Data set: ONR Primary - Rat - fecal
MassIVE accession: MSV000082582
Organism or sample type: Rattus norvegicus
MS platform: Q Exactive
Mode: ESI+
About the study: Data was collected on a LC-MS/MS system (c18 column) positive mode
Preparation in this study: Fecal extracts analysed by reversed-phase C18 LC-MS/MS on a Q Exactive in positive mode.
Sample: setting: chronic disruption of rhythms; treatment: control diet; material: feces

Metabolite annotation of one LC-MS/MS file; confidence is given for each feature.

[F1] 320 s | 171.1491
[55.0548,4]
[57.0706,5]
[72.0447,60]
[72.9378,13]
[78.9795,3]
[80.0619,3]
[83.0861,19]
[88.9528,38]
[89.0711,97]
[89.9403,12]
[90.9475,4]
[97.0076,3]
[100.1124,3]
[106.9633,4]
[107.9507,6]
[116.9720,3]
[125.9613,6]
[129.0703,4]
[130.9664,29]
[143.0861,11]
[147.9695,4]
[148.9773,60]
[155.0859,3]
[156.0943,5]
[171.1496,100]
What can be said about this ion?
Ion formula C9H19N2O+; adduct and structure open. Estimated probability 0.96.
Peak formulas, by exact mass: 57.0706 = C4H9+ loss of C5H10N2O; 72.0447 = C3H6NO+ loss of C6H13N; 83.0861 = C6H11+ loss of C3H8N2O; 89.0711 = C3H9N2O+ loss of C6H10; 171.1496 = C9H19N2O+ precursor
Possible structures for C9H18N2O [M+H]+ (probability): 3-Cyclohexyl-1,1-dimethylurea, CN(C)C(=O)NC1CCCCC1, p=0.37; other, p=0.63

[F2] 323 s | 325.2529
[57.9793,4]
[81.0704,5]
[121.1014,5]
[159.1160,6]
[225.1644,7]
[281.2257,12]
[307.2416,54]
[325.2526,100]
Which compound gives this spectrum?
Ion formula C23H33O+; adduct and structure open. Estimated probability 0.99.
Peak formulas, by exact mass: 81.0704 = C6H9+; 121.1014 = C9H13+; 159.1160 = C12H15+ loss of C11H18O; 225.1644 = C17H21+ loss of C6H12O; 281.2257 = C21H29+ loss of C2H4O; 307.2416 = C23H31+ loss of H2O; 325.2526 = C23H33O+ precursor

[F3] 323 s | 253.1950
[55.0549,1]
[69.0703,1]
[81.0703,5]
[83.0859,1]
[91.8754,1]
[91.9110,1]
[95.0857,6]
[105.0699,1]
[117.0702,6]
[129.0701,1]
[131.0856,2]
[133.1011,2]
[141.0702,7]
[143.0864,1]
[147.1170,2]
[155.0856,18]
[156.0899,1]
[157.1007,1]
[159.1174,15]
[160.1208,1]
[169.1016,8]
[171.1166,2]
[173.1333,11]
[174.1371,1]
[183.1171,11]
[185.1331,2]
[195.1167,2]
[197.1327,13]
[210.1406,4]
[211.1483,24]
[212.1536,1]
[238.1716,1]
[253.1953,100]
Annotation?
Ion formula C19H25+; adduct and structure open. Estimated probability 1.00.
Peak formulas, by exact mass: 55.0549 = C4H7+ loss of C15H18; 69.0703 = C5H9+ loss of C14H16; 81.0703 = C6H9+ loss of C13H16; 83.0859 = C6H11+ loss of C13H14; 95.0857 = C7H11+ loss of C12H14; 117.0702 = C9H9+ loss of C10H16; 129.0701 = C10H9+ loss of C9H16; 131.0856 = C10H11+ loss of C9H14; 133.1011 = C10H13+ loss of C9H12; 141.0702 = C11H9+ loss of C8H16; 143.0864 = C11H11+ loss of C8H14; 147.1170 = C11H15+ loss of C8H10; 155.0856 = C12H11+ loss of C7H14; 157.1007 = C12H13+ loss of C7H12; 159.1174 = C12H15+ loss of C7H10; 169.1016 = C13H13+ loss of C6H12; 171.1166 = C13H15+ loss of C6H10; 173.1333 = C13H17+ loss of C6H8; 183.1171 = C14H15+ loss of C5H10; 185.1331 = C14H17+ loss of C5H8; 195.1167 = C15H15+ loss of C4H10; 197.1327 = C15H17+ loss of C4H8; 210.1406 = C16H18+•; 211.1483 = C16H19+ loss of C3H6; 253.1953 = C19H25+ precursor

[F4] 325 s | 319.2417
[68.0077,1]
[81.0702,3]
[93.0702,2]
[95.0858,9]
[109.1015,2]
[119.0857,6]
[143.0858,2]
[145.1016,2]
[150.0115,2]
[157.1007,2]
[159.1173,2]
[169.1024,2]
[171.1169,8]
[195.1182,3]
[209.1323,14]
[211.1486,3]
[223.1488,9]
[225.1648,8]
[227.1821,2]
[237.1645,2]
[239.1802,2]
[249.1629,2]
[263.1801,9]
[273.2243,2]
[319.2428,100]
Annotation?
Ion formula C24H31+; adduct and structure open. Estimated probability 0.90.
Peak formulas, by exact mass: 81.0702 = C6H9+; 93.0702 = C7H9+; 95.0858 = C7H11+; 109.1015 = C8H13+; 119.0857 = C9H11+; 143.0858 = C11H11+ loss of C13H20; 145.1016 = C11H13+ loss of C13H18; 157.1007 = C12H13+ loss of C12H18; 159.1173 = C12H15+ loss of C12H16; 171.1169 = C13H15+ loss of C11H16; 209.1323 = C16H17+ loss of C8H14; 211.1486 = C16H19+ loss of C8H12; 223.1488 = C17H19+ loss of C7H12; 225.1648 = C17H21+ loss of C7H10; 237.1645 = C18H21+ loss of C6H10; 239.1802 = C18H23+ loss of C6H8; 263.1801 = C20H23+ loss of C4H8; 319.2428 = C24H31+ precursor

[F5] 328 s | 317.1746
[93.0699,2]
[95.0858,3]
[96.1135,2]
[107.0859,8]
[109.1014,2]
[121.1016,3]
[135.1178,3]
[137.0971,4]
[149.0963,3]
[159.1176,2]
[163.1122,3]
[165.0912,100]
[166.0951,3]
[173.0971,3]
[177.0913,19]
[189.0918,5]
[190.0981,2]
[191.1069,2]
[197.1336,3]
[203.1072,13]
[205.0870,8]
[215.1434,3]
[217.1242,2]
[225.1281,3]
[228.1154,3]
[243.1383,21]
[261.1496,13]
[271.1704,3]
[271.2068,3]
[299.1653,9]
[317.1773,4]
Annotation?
Ion formula C19H25O4+; adduct and structure open. Likely class: Benzopyrans. Estimated probability 1.00.
Peak formulas, by exact mass: 107.0859 = C8H11+; 165.0912 = C10H13O2+ loss of C9H12O2; 177.0913 = C11H13O2+ loss of C8H12O2; 189.0918 = C12H13O2+ loss of C7H12O2; 203.1072 = C13H15O2+ loss of C6H10O2; 205.0870 = C12H13O3+ loss of C7H12O; 243.1383 = C16H19O2+ loss of C3H6O2; 261.1496 = C16H21O3+ loss of C3H4O; 299.1653 = C19H23O3+ loss of H2O; 317.1773 = C19H25O4+ precursor
Possible structures for C19H24O4 [M+H]+ (probability): CC(=CC=CC1(C)CCc2c(C)c(O)c(C)c(C)c2O1)C(=O)O (in silico), p=0.14; other, p=0.86

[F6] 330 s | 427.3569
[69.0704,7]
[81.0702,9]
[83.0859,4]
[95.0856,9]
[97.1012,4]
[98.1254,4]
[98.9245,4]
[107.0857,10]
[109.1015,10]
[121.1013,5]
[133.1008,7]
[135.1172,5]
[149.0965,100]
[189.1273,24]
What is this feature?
Ion formula C29H47O2+; adduct and structure open. Estimated probability 1.00.
Peak formulas, by exact mass: 69.0704 = C5H9+; 81.0702 = C6H9+; 83.0859 = C6H11+; 95.0856 = C7H11+; 97.1012 = C7H13+; 107.0857 = C8H11+; 109.1015 = C8H13+; 121.1013 = C9H13+; 133.1008 = C10H13+; 135.1172 = C10H15+; 149.0965 = C10H13O+; 189.1273 = C13H17O+

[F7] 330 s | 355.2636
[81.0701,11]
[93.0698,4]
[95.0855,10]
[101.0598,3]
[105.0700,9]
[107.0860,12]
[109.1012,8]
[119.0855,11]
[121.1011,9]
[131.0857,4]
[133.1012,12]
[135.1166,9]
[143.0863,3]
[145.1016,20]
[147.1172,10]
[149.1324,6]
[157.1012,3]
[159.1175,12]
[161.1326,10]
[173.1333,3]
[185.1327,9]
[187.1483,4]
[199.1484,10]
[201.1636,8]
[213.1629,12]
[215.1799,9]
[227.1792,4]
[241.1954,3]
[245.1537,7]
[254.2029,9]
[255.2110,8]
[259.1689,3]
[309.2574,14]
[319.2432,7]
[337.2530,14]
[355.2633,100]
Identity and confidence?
Ion formula C24H35O2+; adduct and structure open. Estimated probability 1.00.
Peak formulas, by exact mass: 81.0701 = C6H9+; 93.0698 = C7H9+; 95.0855 = C7H11+; 101.0598 = C5H9O2+; 105.0700 = C8H9+; 107.0860 = C8H11+; 109.1012 = C8H13+; 119.0855 = C9H11+; 121.1011 = C9H13+; 131.0857 = C10H11+; 133.1012 = C10H13+; 135.1166 = C10H15+; 143.0863 = C11H11+; 145.1016 = C11H13+; 147.1172 = C11H15+; 149.1324 = C11H17+; 157.1012 = C12H13+ loss of C12H22O2; 159.1175 = C12H15+ loss of C12H20O2; 161.1326 = C12H17+ loss of C12H18O2; 173.1333 = C13H17+ loss of C11H18O2; 185.1327 = C14H17+ loss of C10H18O2; 187.1483 = C14H19+ loss of C10H16O2; 199.1484 = C15H19+ loss of C9H16O2; 201.1636 = C15H21+ loss of C9H14O2; 215.1799 = C16H23+ loss of C8H12O2; 227.1792 = C17H23+ loss of C7H12O2; 241.1954 = C18H25+ loss of C6H10O2; 245.1537 = C16H21O2+ loss of C8H14; 254.2029 = C19H26+•; 255.2110 = C19H27+ loss of C5H8O2; 259.1689 = C17H23O2+ loss of C7H12; 309.2574 = C23H33+ loss of CH2O2; 319.2432 = C24H31+ loss of 2 H2O; 337.2530 = C24H33O+ loss of H2O; 355.2633 = C24H35O2+ precursor

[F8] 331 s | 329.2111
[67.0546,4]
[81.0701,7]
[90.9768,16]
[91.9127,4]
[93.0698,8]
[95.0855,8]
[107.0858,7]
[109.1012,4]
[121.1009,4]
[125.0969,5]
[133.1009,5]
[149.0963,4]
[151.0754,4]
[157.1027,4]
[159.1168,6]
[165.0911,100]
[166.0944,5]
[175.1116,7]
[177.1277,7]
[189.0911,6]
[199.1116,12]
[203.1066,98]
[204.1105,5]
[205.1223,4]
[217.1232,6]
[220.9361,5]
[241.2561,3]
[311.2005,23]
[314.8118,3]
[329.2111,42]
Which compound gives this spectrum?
Ion formula C21H29O3+; adduct and structure open. Estimated probability 1.00.
Peak formulas, by exact mass: 81.0701 = C6H9+; 93.0698 = C7H9+; 95.0855 = C7H11+; 107.0858 = C8H11+; 109.1012 = C8H13+; 125.0969 = C8H13O+; 133.1009 = C10H13+ loss of C11H16O3; 149.0963 = C10H13O+ loss of C11H16O2; 151.0754 = C9H11O2+ loss of C12H18O; 159.1168 = C12H15+ loss of C9H14O3; 165.0911 = C10H13O2+ loss of C11H16O; 175.1116 = C12H15O+ loss of C9H14O2; 177.1277 = C12H17O+ loss of C9H12O2; 189.0911 = C12H13O2+ loss of C9H16O; 199.1116 = C14H15O+ loss of C7H14O2; 203.1066 = C13H15O2+ loss of C8H14O; 217.1232 = C14H17O2+ loss of C7H12O; 311.2005 = C21H27O2+ loss of H2O; 329.2111 = C21H29O3+ precursor
